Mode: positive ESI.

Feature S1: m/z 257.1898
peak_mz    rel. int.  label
69.0701    5          C5H9+ (loss of C13H16O)
95.0847    2          C7H11+ (loss of C11H14O)
121.0651   3          C8H9O+ (loss of C10H16)
140.0674   2
145.0645   4          C10H9O+ (loss of C8H16)
149.0959   5          C10H13O+ (loss of C8H12)
159.0800   12         C11H11O+ (loss of C7H14)
163.1116   4          C11H15O+ (loss of C7H10)
173.0961   8          C12H13O+ (loss of C6H12)
187.1116   3          C13H15O+ (loss of C5H10)
197.1329   3          C15H17+ (loss of C3H8O)
201.1270   26         C14H17O+ (loss of C4H8)
215.1434   8          C15H19O+ (loss of C3H6)
257.1898   100        C18H25O+ (precursor)
Interpretation: The ion is C18H25O+. Confidence 1.00. It comes off at 5.3 min.

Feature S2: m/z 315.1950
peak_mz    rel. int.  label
213.1269   13         C15H17O+ (loss of C5H10O2)
215.1068   9          C14H15O2+ (loss of C6H12O)
215.1425   7          C15H19O+ (loss of C5H8O2)
226.0985   7
227.1066   25         C15H15O2+ (loss of C5H12O)
227.1417   9
237.1270   5          C17H17O+ (loss of C3H10O2)
255.1375   23         C17H19O2+ (loss of C3H8O)
255.1739   17         C18H23O+ (loss of C2H4O2)
269.1532   20         C18H21O2+ (loss of C2H6O)
269.1892   8          C19H25O+ (loss of CH2O2)
287.2002   12         C19H27O2+ (loss of CO)
297.1845   100        C20H25O2+ (loss of H2O)
315.1951   52         C20H27O3+ (precursor)
Interpretation: The ion is C20H27O3+. Confidence 1.00. It comes off at 5.8 min.

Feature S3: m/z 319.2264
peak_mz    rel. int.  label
105.0696   13         C8H9+
107.0854   9          C8H11+
119.0854   10         C9H11+
133.1011   12         C10H13+ (loss of C10H18O3)
145.1010   8          C11H13+ (loss of C9H18O3)
147.1167   9          C11H15+ (loss of C9H16O3)
157.1011   11         C12H13+ (loss of C8H18O3)
159.1169   8          C12H15+ (loss of C8H16O3)
199.1474   9          C15H19+ (loss of C5H12O3)
255.2104   28         C19H27+ (loss of CH2O2 + H2O)
265.1948   39         C20H25+ (loss of 3 H2O)
283.2051   83         C20H27O+ (loss of 2 H2O)
301.2158   100        C20H29O2+ (loss of H2O)
319.2256   52         C20H31O3+ (precursor)
Interpretation: The ion is C20H31O3+. Confidence 1.00. It comes off at 4.9 min.

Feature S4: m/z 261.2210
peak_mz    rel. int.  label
69.0701    22         C5H9+ (loss of C13H20O)
79.0541    10         C6H7+ (loss of C12H22O)
81.0699    16         C6H9+ (loss of C12H20O)
95.0854    14         C7H11+ (loss of C11H18O)
121.1009   22         C9H13+ (loss of C9H16O)
131.0851   10         C10H11+ (loss of C8H18O)
133.1012   18         C10H13+ (loss of C8H16O)
135.1171   17         C10H15+ (loss of C8H14O)
145.1006   12         C11H13+ (loss of C7H16O)
147.1165   14         C11H15+ (loss of C7H14O)
149.0962   37         C10H13O+ (loss of C8H16)
161.1324   22         C12H17+ (loss of C6H12O)
243.2101   33         C18H27+ (loss of H2O)
261.2216   100        C18H29O+ (precursor)
Interpretation: The ion is C18H29O+. Confidence 1.00. It comes off at 5.8 min.

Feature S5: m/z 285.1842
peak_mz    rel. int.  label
81.0701    12         C6H9+
93.0697    12         C7H9+ (loss of C12H16O2)
95.0851    16         C7H11+ (loss of C12H14O2)
107.0854   16         C8H11+ (loss of C11H14O2)
135.0803   56         C9H11O+ (loss of C10H14O)
145.1010   16         C11H13+ (loss of C8H12O2)
171.1169   12         C13H15+ (loss of C6H10O2)
183.1174   13         C14H15+ (loss of C5H10O2)
189.1271   16         C13H17O+ (loss of C6H8O)
197.1323   12         C15H17+ (loss of C4H8O2)
199.1465   12
267.1743   12         C19H23O+ (loss of H2O)
267.2103   23
285.1844   100        C19H25O2+ (precursor)
Interpretation: The ion is C19H25O2+. Confidence 1.00. It comes off at 5.5 min.
Structure candidates for C19H26O3 [M+H-H2O]+, most likely first: formestane, CC12CCC3C(CCC4=C(O)C(=O)CCC43C)C1CCC2=O, p=15%; other, p=85%

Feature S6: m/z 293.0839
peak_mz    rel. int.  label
65.0388    4
94.0412    4
109.0283   17         C6H5O2+ (loss of C9H12O2S)
111.0439   13         C6H7O2+ (loss of C9H10O2S)
121.0395   18
156.9953   100        C6H5O3S+ (piece *S(=O)(=O)c1ccc(O)cc1)
199.0419   3
251.0370   23         C12H11O4S+ (loss of C3H6)
293.0839   44         C15H17O4S+ (precursor)
Interpretation: [M+H]+ of C15H16O4S: 4-((4-Isopropoxyphenyl)sulfonyl)phenol, CC(C)Oc1ccc(S(=O)(=O)c2ccc(O)cc2)cc1. Likely class: Benzene and substituted derivatives. Confidence 0.91. It comes off at 5.0 min.
Structure candidates for C15H16O4S [M+H]+, most likely first: 4-((4-Isopropoxyphenyl)sulfonyl)phenol, CC(C)Oc1ccc(S(=O)(=O)c2ccc(O)cc2)cc1, p=91%; other, p=9%

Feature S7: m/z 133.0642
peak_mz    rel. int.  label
53.0391    1
67.9458    1
76.9641    1
77.0386    1
79.0544    18         C6H7+ (loss of C3H2O)
89.0019    4
91.0541    6          C7H7+ (loss of C2H2O)
95.0491    4          C6H7O+ (loss of C3H2)
98.0073    1
103.0540   8          C8H7+ (loss of CH2O)
105.0698   73         C8H9+ (loss of CO)
117.9601   1
123.0803   29
133.0646   100        C9H9O+ (precursor)
Interpretation: The ion is C9H9O+. Likely class: Benzene and substituted derivatives. Confidence 1.00. It comes off at 5.6 min.

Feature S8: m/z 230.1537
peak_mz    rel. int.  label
86.0600    91         C4H8NO+ (loss of C11H12)
117.0697   17         C9H9+ (loss of C6H11NO)
119.0854   63         C9H11+ (loss of C6H9NO)
145.1009   100        C11H13+ (loss of C4H7NO)
230.1537   34         C15H20NO+ (precursor)
Interpretation: The ion is C15H20NO+. Confidence 0.99. It comes off at 5.0 min.

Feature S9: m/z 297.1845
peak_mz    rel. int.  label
57.0703    5          C4H9+
107.0854   3          C8H11+ (loss of C12H14O2)
127.1115   4          C8H15O+ (loss of C12H10O)
135.1164   3          C10H15+ (loss of C10H10O2)
213.1270   11         C15H17O+ (loss of C5H8O)
226.0988   7          C15H14O2+•
227.1064   27         C15H15O2+ (loss of C5H10)
227.1412   7
237.1267   5          C17H17O+ (loss of C3H8O)
255.1375   15         C17H19O2+ (loss of C3H6)
255.1739   16         C18H23O+ (loss of C2H2O)
269.1534   19         C18H21O2+ (loss of C2H4)
279.1739   3          C20H23O+ (loss of H2O)
297.1844   100        C20H25O2+ (precursor)
Interpretation: The ion is C20H25O2+. Confidence 1.00. It comes off at 5.8 min.

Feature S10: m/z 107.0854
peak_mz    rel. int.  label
56.9651    3
65.0389    7          C5H5+ (loss of C3H6)
67.0545    2
79.0543    16         C6H7+ (loss of C2H4)
91.0541    93         C7H7+ (loss of CH4)
92.0618    3
95.0490    2
105.0697   43
107.0854   100        C8H11+ (precursor)
Interpretation: The ion is C8H11+. Confidence 1.00. It comes off at 5.6 min.

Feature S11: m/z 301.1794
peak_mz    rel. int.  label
69.0701    8          C5H9+
161.0958   7          C11H13O+ (loss of C8H12O2)
175.1113   6          C12H15O+ (loss of C7H10O2)
203.1064   79         C13H15O2+ (loss of C6H10O)
205.0858   16         C12H13O3+ (loss of C7H12)
207.1014   7          C12H15O3+ (loss of C7H10)
213.1269   6          C15H17O+ (loss of C4H8O2)
223.1118   8          C16H15O+ (loss of C3H10O2)
231.1015   100        C14H15O3+ (loss of C5H10)
233.1171   23         C14H17O3+ (loss of C5H8)
241.1225   16         C16H17O2+ (loss of C3H8O)
265.1581   17         C19H21O+ (loss of 2 H2O)
283.1692   32         C19H23O2+ (loss of H2O)
301.1795   43         C19H25O3+ (precursor)
Interpretation: The ion is C19H25O3+. Confidence 1.00. It comes off at 5.2 min.

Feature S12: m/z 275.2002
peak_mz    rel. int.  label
79.0544    10         C6H7+ (loss of C12H20O2)
81.0699    11         C6H9+ (loss of C12H18O2)
83.0491    9          C5H7O+ (loss of C13H20O)
93.0699    13         C7H9+ (loss of C11H18O2)
95.0854    11         C7H11+ (loss of C11H16O2)
105.0697   13         C8H9+ (loss of C10H18O2)
119.0857   11         C9H11+ (loss of C9H16O2)
121.1010   12         C9H13+ (loss of C9H14O2)
131.0855   13         C10H11+ (loss of C8H16O2)
133.1011   12         C10H13+ (loss of C8H14O2)
145.1010   11         C11H13+ (loss of C7H14O2)
147.1167   13         C11H15+ (loss of C7H12O2)
257.1901   13         C18H25O+ (loss of H2O)
275.2004   100        C18H27O2+ (precursor)
Interpretation: The ion is C18H27O2+. Likely class: Fatty Acyls. Confidence 1.00. It comes off at 5.8 min.

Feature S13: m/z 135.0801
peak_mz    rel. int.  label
65.0389    1
79.0544    5          C6H7+ (loss of C3H4O)
91.0541    13         C7H7+ (loss of C2H4O)
93.0698    2
105.0698   13         C8H9+ (loss of CH2O)
107.0491   2
107.0854   100        C8H11+ (loss of CO)
109.0647   8          C7H9O+ (loss of C2H2)
119.0602   2
119.0854   1
135.0803   11         C9H11O+ (precursor)
Interpretation: The ion is C9H11O+. Likely class: Benzene and substituted derivatives. Confidence 1.00. It comes off at 5.5 min.

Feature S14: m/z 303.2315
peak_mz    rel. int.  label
93.0698    26         C7H9+
107.0854   37         C8H11+ (loss of C12H20O2)
109.0647   43         C7H9O+ (loss of C13H22O)
109.1010   37         C8H13+ (loss of C12H18O2)
121.0645   40         C8H9O+ (loss of C12H22O)
121.1011   39         C9H13+ (loss of C11H18O2)
135.0802   100        C9H11O+ (loss of C11H20O)
135.1166   33         C10H15+ (loss of C10H16O2)
145.1010   26         C11H13+ (loss of C9H18O2)
161.0959   39         C11H13O+ (loss of C9H18O)
163.1115   29         C11H15O+ (loss of C9H16O)
173.0960   26         C12H13O+ (loss of C8H18O)
175.1115   31         C12H15O+ (loss of C8H16O)
303.2356   32
Interpretation: The ion is C20H31O2+. Confidence 1.00. It comes off at 5.3 min.

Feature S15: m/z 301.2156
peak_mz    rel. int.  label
93.0698    23         C7H9+
95.0853    27         C7H11+
107.0852   41         C8H11+ (loss of C12H18O2)
109.0647   54         C7H9O+ (loss of C13H20O)
109.1011   41         C8H13+ (loss of C12H16O2)
119.0856   33         C9H11+ (loss of C11H18O2)
121.0646   30         C8H9O+ (loss of C12H20O)
135.0801   100        C9H11O+ (loss of C11H18O)
135.1162   23         C10H15+ (loss of C10H14O2)
137.0959   26         C9H13O+ (loss of C11H16O)
161.0960   39         C11H13O+ (loss of C9H16O)
175.1116   24         C12H15O+ (loss of C8H14O)
283.2048   27         C20H27O+ (loss of H2O)
301.2157   93         C20H29O2+ (precursor)
Interpretation: The ion is C20H29O2+. Confidence 1.00. It comes off at 5.8 min.
Structure candidates for C20H28O2 [M+H]+, most likely first: CC1=Cc2occ(C)c2CCC(C)=CCCC(C)C(=O)CC1, p=7%; Cyathin T, CC1=CC(=O)C2(C)CCC3(C)CC(=O)C(C(C)C)=C3C2CC1, p=5%; hypoestenone, CC1=CCC2C(C(C)C)CC(=O)C2(C)CC2=C(C)C(=O)CC12, p=3%; other, p=85%

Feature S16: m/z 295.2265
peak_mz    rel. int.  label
55.0547    5          C4H7+
67.0546    7          C5H7+
69.0701    4          C5H9+
79.0543    6          C6H7+
81.0699    9          C6H9+
83.0856    5          C6H11+
93.0698    8          C7H9+
95.0853    7          C7H11+
97.0283    12         C5H5O2+ (loss of C13H26O)
105.0699   4          C8H9+ (loss of C10H22O3)
107.0855   5          C8H11+ (loss of C10H20O3)
133.0646   100        C9H9O+ (loss of C9H22O2)
277.2156   11         C18H29O2+ (loss of H2O)
295.2261   13         C18H31O3+ (precursor)
Interpretation: The ion is C18H31O3+. Confidence 1.00. It comes off at 5.6 min.

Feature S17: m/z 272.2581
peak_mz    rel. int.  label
57.0703    4
58.0655    3
86.0599    7          C4H8NO+ (loss of C12H26O)
100.0755   20         C5H10NO+ (loss of C11H24O)
104.0703   5          C4H10NO2+ (loss of C12H24)
114.9023   2
118.0860   2
254.2475   100        C16H32NO+ (loss of H2O)
267.7716   2
272.2582   59         C16H34NO2+ (precursor)
Interpretation: C16H34NO2+; most likely C16H33NO2 as [M+H]+. No structure assigned. Confidence 0.80. It comes off at 5.2 min.
Structure candidates for C16H33NO2 [M+H]+, most likely first: CCCCCCCCCCCCN1CCOC(O)C1 (in silico), p=11%; other, p=89%

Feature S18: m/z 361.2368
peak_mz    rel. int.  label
105.0698   100        C8H9+
121.1012   17         C9H13+
123.1165   12         C9H15+
143.0847   5          C11H11+
145.0646   7          C10H9O+
159.1163   7          C12H15+
171.1166   5          C13H15+ (loss of C9H18O4)
173.1321   4          C13H17+ (loss of C9H16O4)
209.1319   7
255.2103   6          C19H27+ (loss of C3H6O4)
265.1945   16         C20H25+ (loss of C2H8O4)
283.2054   42         C20H27O+ (loss of C2H6O3)
343.2272   4          C22H31O3+ (loss of H2O)
361.2354   10         C22H33O4+ (precursor)
Interpretation: The ion is C22H33O4+. Likely class: Prenol lipids. Confidence 1.00. It comes off at 6.1 min.

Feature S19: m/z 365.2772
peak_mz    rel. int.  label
53.9971    1
126.0524   50         C4H9NNaO2+
183.1744   1
240.2318   30         C15H30NO+ (loss of C4H8NNaO2)
262.2138   46         C15H29NNaO+ (loss of C4H9NO2)
307.2715   55         C17H36N2NaO+ (loss of C2H2O2)
321.2858   1
365.2769   100        C19H38N2NaO3+ (precursor)
Interpretation: [M+Na]+ of C19H38N2O3: Lauramidopropyl betaine, CCCCCCCCCCCC(=O)NCCC[N+](C)(C)CC(=O)[O-], or an isomer much like it. Likely class: Carboxylic acids and derivatives. Confidence 0.94. It comes off at 5.0 min.
Structure candidates for C19H38N2O3 [M+Na]+, most likely first: Lauramidopropyl betaine, CCCCCCCCCCCC(=O)NCCC[N+](C)(C)CC(=O)[O-], p=94%; other, p=6%

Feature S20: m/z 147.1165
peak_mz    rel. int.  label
55.0547    18         C4H7+ (loss of C7H8)
64.9275    5
69.0701    6          C5H9+ (loss of C6H6)
91.0540    10         C7H7+ (loss of C4H8)
97.0074    2
105.0698   63         C8H9+ (loss of C3H6)
105.9537   3
119.0853   47         C9H11+ (loss of C2H4)
122.0190   2
123.9641   23
124.0147   35
142.0255   6
145.1009   5
147.1166   100        C11H15+ (precursor)
Interpretation: The ion is C11H15+. Confidence 1.00. It comes off at 5.5 min.

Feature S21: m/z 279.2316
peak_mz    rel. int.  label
67.0545    69         C5H7+
69.0701    10         C5H9+
81.0699    100        C6H9+ (loss of C12H22O2)
83.0856    10         C6H11+ (loss of C12H20O2)
93.0699    10         C7H9+ (loss of C11H22O2)
95.0854    89         C7H11+ (loss of C11H20O2)
107.0854   10         C8H11+ (loss of C10H20O2)
109.1011   37         C8H13+ (loss of C10H18O2)
121.1010   14         C9H13+ (loss of C9H18O2)
123.1168   25         C9H15+ (loss of C9H16O2)
135.1165   10         C10H15+ (loss of C8H16O2)
137.1323   16         C10H17+ (loss of C8H14O2)
173.1323   10
279.2313   36         C18H31O2+ (precursor)
Interpretation: The ion is C18H31O2+. Likely class: Fatty Acyls. Confidence 1.00. It comes off at 6.1 min.

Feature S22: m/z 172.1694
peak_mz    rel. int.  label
57.0702    6          C4H9+ (loss of C6H13NO)
71.0858    4          C5H11+ (loss of C5H11NO)
74.0603    4          C3H8NO+ (loss of C7H14)
85.1012    2          C6H13+ (loss of C4H9NO)
88.0755    21         C4H10NO+ (loss of C6H12)
102.0911   13         C5H12NO+ (loss of C5H10)
116.1070   3          C6H14NO+ (loss of C4H8)
125.9602   3
130.9661   6
148.9770   10
169.8807   3
172.1693   100        C10H22NO+ (precursor)
Interpretation: C10H22NO+; most likely C10H21NO as [M+H]+. No structure assigned. Likely class: Fatty Acyls. Confidence 0.99. It comes off at 5.1 min.
Structure candidates for C10H21NO [M+H]+, most likely first: Decanamide, CCCCCCCCCC(N)=O, p=49%; other, p=51%

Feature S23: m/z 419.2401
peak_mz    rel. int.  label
75.9926    4
86.9730    5
95.9536    5
121.9822   5
256.9586   6
311.8375   5
341.2079   14         C20H30NaO3+ (loss of C2H6O3)
359.2191   100        C20H32NaO4+ (loss of C2H4O2)
419.2391   30         C22H36NaO6+ (precursor)
Interpretation: The ion is C22H36NaO6+. Confidence 0.93. It comes off at 4.9 min.
Structure candidates for C22H36O6 [M+Na]+, most likely first: cladieunicellin H, C=C1CC2(O)OC(C3C(C(C)C)CCC(C)(OC(C)=O)C32)C(C)(O)CCC1O, p=9%; Australin A, CC(=O)OC1(C)CCC(C(C)C)C2C3OC(CCC3(C)O)C(C)(O)CC(=O)C21, p=6%; krempfielin L | klymollin R, C=C1C(O)CC(C(C)C)C2C1C1CC(C)(O)C(O)CCC(C)(OC(C)=O)C2O1, p=4%; other, p=81%

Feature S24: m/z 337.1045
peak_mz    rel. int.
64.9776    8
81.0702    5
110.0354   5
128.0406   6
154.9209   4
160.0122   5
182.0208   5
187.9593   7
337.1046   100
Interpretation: Unknown. It comes off at 5.4 min.

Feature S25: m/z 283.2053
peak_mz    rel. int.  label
81.0698    5          C6H9+
95.0853    5          C7H11+ (loss of C13H16O)
105.0698   100        C8H9+ (loss of C12H18O)
119.0853   4
121.0648   7          C8H9O+ (loss of C12H18)
121.1012   8          C9H13+ (loss of C11H14O)
123.1165   16         C9H15+ (loss of C11H12O)
137.1318   4
145.0647   13         C10H9O+ (loss of C10H18)
157.1011   4
159.1166   4          C12H15+ (loss of C8H12O)
209.1311   6
265.1945   10         C20H25+ (loss of H2O)
283.2048   54         C20H27O+ (precursor)
Interpretation: The ion is C20H27O+. Confidence 1.00. It comes off at 6.0 min.

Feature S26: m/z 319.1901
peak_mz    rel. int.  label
69.0702    5          C5H9+
201.1267   9          C14H17O+ (loss of C5H10O3)
203.1062   26         C13H15O2+ (loss of C6H12O2)
205.0860   32         C12H13O3+ (loss of C7H14O)
215.1431   8          C15H19O+ (loss of C4H8O3)
217.0849   5          C13H13O3+ (loss of C6H14O)
231.1016   62         C14H15O3+ (loss of C5H12O)
233.1172   11         C14H17O3+ (loss of C5H10O)
241.1219   10         C16H17O2+ (loss of C3H10O2)
257.1898   35         C18H25O+ (loss of CH2O3)
265.1601   10
283.1687   34         C19H23O2+ (loss of 2 H2O)
301.1798   100        C19H25O3+ (loss of H2O)
319.1909   13         C19H27O4+ (precursor)
Interpretation: C19H27O4+; most likely C19H26O4 as [M+H]+. No structure assigned. Confidence 0.95. It comes off at 5.2 min.

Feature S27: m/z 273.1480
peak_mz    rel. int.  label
159.0802   9          C11H11O+ (loss of C6H10O2)
171.0801   15         C12H11O+ (loss of C5H10O2)
173.0955   14         C12H13O+ (loss of C5H8O2)
185.0954   14         C13H13O+ (loss of C4H8O2)
211.1119   12         C15H15O+ (loss of C2H6O2)
213.0912   12         C14H13O2+ (loss of C3H8O)
213.1265   28         C15H17O+ (loss of C2H4O2)
227.1068   44         C15H15O2+ (loss of C2H6O)
227.1430   19         C16H19O+ (loss of CH2O2)
229.1225   12         C15H17O2+ (loss of C2H4O)
237.1273   11         C17H17O+ (loss of 2 H2O)
245.1537   14         C16H21O2+ (loss of CO)
255.1377   100        C17H19O2+ (loss of H2O)
273.1479   61         C17H21O3+ (precursor)
Interpretation: The ion is C17H21O3+. Confidence 1.00. It comes off at 4.9 min.

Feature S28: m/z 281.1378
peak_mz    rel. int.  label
57.0339    16         C3H5O+
61.0288    12         C2H5O2+
69.0337    38         C4H5O+
81.0335    5          C5H5O+
83.0491    12         C5H7O+ (loss of C10H14O4)
85.0284    15         C4H5O2+ (loss of C11H16O3)
91.0389    12         C3H7O3+ (loss of C12H14O2)
99.0441    4          C5H7O2+ (loss of C10H14O3)
107.0854   60         C8H11+ (loss of C7H10O5)
111.0440   11         C6H7O2+ (loss of C9H14O3)
119.0854   8          C9H11+ (loss of C6H10O5)
129.0544   11         C6H9O3+ (loss of C9H12O2)
135.0802   100        C9H11O+ (loss of C6H10O4)
147.0650   8          C6H11O4+ (loss of C9H10O)
Interpretation: The ion is C15H21O5+. Confidence 1.00. It comes off at 5.6 min.
Structure candidates for C15H22O6 [M+H-H2O]+, most likely first: Cc1ccc(C2OC(CO)C(O)C(C(O)CO)O2)cc1C, p=27%; Cc1ccc(C2OCC(O)C(C(O)C(O)CO)O2)cc1C, p=9%; Cc1ccc(C2OCC(O)C(C(O)C(O)CO)O2)c(C)c1, p=7%; other, p=57%

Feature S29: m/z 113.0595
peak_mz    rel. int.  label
53.0390    2
55.0183    100        C3H3O+ (loss of C3H6O)
58.0655    8
70.0290    2
71.9295    9
71.9404    24
72.9372    5
81.0335    2
85.0646    2
89.9507    5
90.9478    4
95.0856    2
96.0806    6
113.0596   20         C6H9O2+ (precursor)
Interpretation: The ion is C6H9O2+. Confidence 0.99. It comes off at 5.3 min.

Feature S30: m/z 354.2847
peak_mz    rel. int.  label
59.0495    14         C3H7O+
71.0039    5
87.0439    10         C4H7O2+
103.0752   100        C5H11O2+
163.1324   6          C8H19O3+ (loss of C9H21NO3)
Interpretation: C17H40NO6+; most likely C17H36O6 as [M+NH4]+. No structure assigned. Likely class: Organooxygen compounds. Confidence 0.93. It comes off at 5.8 min.
Structure candidates for C17H36O6 [M+NH4]+, most likely first: CCCCOCCOCCOCOCCOCCOCCCC, p=42%; other, p=58%

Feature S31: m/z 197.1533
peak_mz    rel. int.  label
52.0793    3
57.0703    75         C4H9+ (loss of C8H12O2)
75.0966    3
81.0699    5          C6H9+ (loss of C6H12O2)
83.0492    7          C5H7O+ (loss of C7H14O)
95.0854    6          C7H11+ (loss of C5H10O2)
104.0490   3
141.0907   100        C8H13O2+ (loss of C4H8)
155.0852   5
169.1013   6
179.1059   4
182.1088   4
197.1530   94         C12H21O2+ (precursor)
Interpretation: C12H21O2+; most likely C12H20O2 as [M+H]+. No structure assigned. Confidence 0.94. It comes off at 5.8 min.
Structure candidates for C12H20O2 [M+H]+, most likely first: 2-tert-butyl-5,5-dimethylcyclohexane-1,3-dione, CC1(C)CC(=O)C(C(C)(C)C)C(=O)C1, p=44%; 5,5-dimethyl-3-(2-methylpropoxy)cyclohex-2-en-1-one, CC(C)COC1=CC(=O)CC(C)(C)C1, p=6%; other, p=50%

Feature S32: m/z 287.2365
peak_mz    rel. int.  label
95.0856    17         C7H11+ (loss of C13H20O)
105.0696   9          C8H9+ (loss of C12H22O)
107.0855   18         C8H11+ (loss of C12H20O)
109.1009   18         C8H13+ (loss of C12H18O)
119.0856   13         C9H11+ (loss of C11H20O)
121.1010   9          C9H13+ (loss of C11H18O)
145.1011   12         C11H13+ (loss of C9H18O)
161.1316   9          C12H17+ (loss of C8H14O)
187.1475   9          C14H19+ (loss of C6H12O)
213.1260   9
213.1644   20         C16H21+ (loss of C4H10O)
269.1535   16
269.2261   30         C20H29+ (loss of H2O)
287.2366   100        C20H31O+ (precursor)
Interpretation: The ion is C20H31O+. Confidence 1.00. It comes off at 5.8 min.

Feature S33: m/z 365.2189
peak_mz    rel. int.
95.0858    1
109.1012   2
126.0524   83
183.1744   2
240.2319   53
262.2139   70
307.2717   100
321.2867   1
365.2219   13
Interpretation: Unassigned. It comes off at 4.9 min.

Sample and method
Source given for the study: environmental samples
Instrument: Q Exactive
Method: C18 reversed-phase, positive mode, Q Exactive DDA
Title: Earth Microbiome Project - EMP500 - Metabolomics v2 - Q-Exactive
